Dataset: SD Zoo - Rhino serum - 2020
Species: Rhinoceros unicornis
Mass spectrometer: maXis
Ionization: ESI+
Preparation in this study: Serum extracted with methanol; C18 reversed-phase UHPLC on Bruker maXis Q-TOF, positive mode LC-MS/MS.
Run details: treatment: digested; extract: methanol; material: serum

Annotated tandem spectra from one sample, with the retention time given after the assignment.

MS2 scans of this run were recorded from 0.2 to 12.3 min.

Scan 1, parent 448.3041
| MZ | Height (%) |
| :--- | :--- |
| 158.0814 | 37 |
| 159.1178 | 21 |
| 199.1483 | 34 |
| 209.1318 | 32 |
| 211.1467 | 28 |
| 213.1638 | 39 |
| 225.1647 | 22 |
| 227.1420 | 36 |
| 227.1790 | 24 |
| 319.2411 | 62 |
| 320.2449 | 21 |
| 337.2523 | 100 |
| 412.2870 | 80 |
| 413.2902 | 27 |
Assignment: glycocholic acid, C26H43NO6, [M+H-H2O]+, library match (level 2). SMILES CC(CCC(=O)NCC(=O)O)C1CCC2C3C(O)CC4CC(O)CCC4(C)C3CC(O)C12C. It comes off at 4.80 min.
Annotated peaks: 158.0814: C7H12NO3+; 159.1178: C12H15+; 199.1483: C15H19+; 209.1318: C16H17+; 213.1638: C16H21+; 225.1647: C17H21+; 227.1790: C17H23+; 319.2411: C24H31+; 337.2523: C24H33O+

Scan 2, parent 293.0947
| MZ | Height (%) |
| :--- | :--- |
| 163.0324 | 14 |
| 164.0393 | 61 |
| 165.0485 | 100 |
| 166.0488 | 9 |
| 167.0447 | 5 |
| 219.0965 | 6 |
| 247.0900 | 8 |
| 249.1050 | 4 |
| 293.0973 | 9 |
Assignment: C14H17N2O3S+; most likely C14H16N2O3S as [M+H]+. No structure assigned. Class: Benzimidazoles. It comes off at 3.37 min.
Annotated peaks: 163.0324: C8H7N2S+; 165.0485: C8H9N2S+; 167.0447: C7H7N2O3+; 247.0900: C13H15N2OS+ (loss of CH2O2); 249.1050: C13H17N2OS+ (loss of CO2); 293.0973: C14H17N2O3S+ precursor
Possible structures for C14H16N2O3S [M+H]+ (probability): Cc1ccc2nc(SCC3CCC(C(=O)O)O3)[nH]c2c1 (0.36); something else (0.64)

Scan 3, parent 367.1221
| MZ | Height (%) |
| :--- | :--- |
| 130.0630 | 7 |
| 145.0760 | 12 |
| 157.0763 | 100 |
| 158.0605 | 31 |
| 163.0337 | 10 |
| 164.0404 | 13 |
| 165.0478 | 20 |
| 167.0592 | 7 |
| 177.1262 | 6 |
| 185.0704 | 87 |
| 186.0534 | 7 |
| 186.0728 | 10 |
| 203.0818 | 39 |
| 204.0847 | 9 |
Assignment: Ion formula C19H19N4O2S+; adduct and structure open. This ion alone may not settle the call. It comes off at 4.11 min.
Annotated peaks: 145.0760: C9H9N2+; 157.0763: C10H9N2+; 158.0605: C10H8NO+; 164.0404: C8H8N2S+•; 165.0478: C8H9N2S+; 185.0704: C11H9N2O+; 203.0818: C11H11N2O2+

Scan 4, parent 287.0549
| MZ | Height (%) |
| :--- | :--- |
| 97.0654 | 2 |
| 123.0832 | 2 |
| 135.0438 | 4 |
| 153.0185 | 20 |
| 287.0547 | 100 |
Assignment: Ion formula C15H11O6+; adduct and structure open. It comes off at 4.14 min.
Annotated peaks: 135.0438: C8H7O2+; 153.0185: C7H5O4+; 287.0547: C15H11O6+ precursor

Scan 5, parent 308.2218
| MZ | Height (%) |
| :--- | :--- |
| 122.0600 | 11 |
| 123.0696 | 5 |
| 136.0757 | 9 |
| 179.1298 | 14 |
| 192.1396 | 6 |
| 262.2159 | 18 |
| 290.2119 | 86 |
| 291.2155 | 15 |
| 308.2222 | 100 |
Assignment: C18H30NO3+; most likely C18H29NO3 as [M+H]+. No structure assigned. It comes off at 4.27 min.
Annotated peaks: 122.0600: C7H8NO+; 136.0757: C8H10NO+; 179.1298: C11H17NO+•; 262.2159: C17H28NO+ (loss of CH2O2); 290.2119: C18H28NO2+ (loss of H2O); 308.2222: C18H30NO3+ precursor

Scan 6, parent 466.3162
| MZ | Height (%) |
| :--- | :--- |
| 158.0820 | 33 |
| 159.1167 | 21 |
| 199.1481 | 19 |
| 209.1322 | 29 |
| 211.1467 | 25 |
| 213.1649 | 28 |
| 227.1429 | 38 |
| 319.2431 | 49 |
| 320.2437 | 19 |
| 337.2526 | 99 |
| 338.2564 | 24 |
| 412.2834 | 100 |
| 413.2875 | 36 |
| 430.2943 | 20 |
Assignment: Formula C26H43NO6, ion [M+H]+. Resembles glycocholic acid (CC(CCC(=O)NCC(=O)O)C1CCC2C3C(O)CC4CC(O)CCC4(C)C3CC(O)C12C) but not peak for peak; possibly an isomer. Alternative with the same formula: glycohyocholic acid (CC(CCC(=O)NCC(=O)O)C1CCC2C3C(O)C(O)C4CC(O)CCC4(C)C3CCC12C). It comes off at 4.79 min.
Annotated peaks: 158.0820: C7H12NO3+; 159.1167: C12H15+; 199.1481: C15H19+; 209.1322: C16H17+; 227.1429: C16H19O+; 319.2431: C24H31+; 337.2526: C24H33O+; 412.2834: C26H38NO3+ (loss of 3 H2O)

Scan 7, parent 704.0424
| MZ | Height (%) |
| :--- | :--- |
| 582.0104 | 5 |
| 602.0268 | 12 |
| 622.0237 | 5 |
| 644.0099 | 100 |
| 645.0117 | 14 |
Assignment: Best formula C19H21ClF3N3O20 as [M+H]+; not identified further. It comes off at 0.21 min.
Annotated peaks: 644.0099: C18H18ClF3NO19+ (loss of CH4N2O)

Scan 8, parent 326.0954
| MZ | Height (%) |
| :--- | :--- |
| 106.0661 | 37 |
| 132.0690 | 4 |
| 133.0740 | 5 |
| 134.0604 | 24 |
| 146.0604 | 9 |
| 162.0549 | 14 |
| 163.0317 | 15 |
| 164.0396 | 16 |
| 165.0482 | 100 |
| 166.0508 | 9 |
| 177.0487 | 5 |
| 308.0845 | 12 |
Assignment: C17H16N3O2S+; most likely C17H15N3O2S as [M+H]+. No structure assigned. It comes off at 4.10 min.
Annotated peaks: 106.0661: C7H8N+; 134.0604: C8H8NO+; 146.0604: C9H8NO+; 162.0549: C9H8NO2+; 163.0317: C8H7N2S+; 164.0396: C8H8N2S+•; 165.0482: C8H9N2S+; 177.0487: C9H9N2S+; 308.0845: C17H14N3OS+ (loss of H2O)
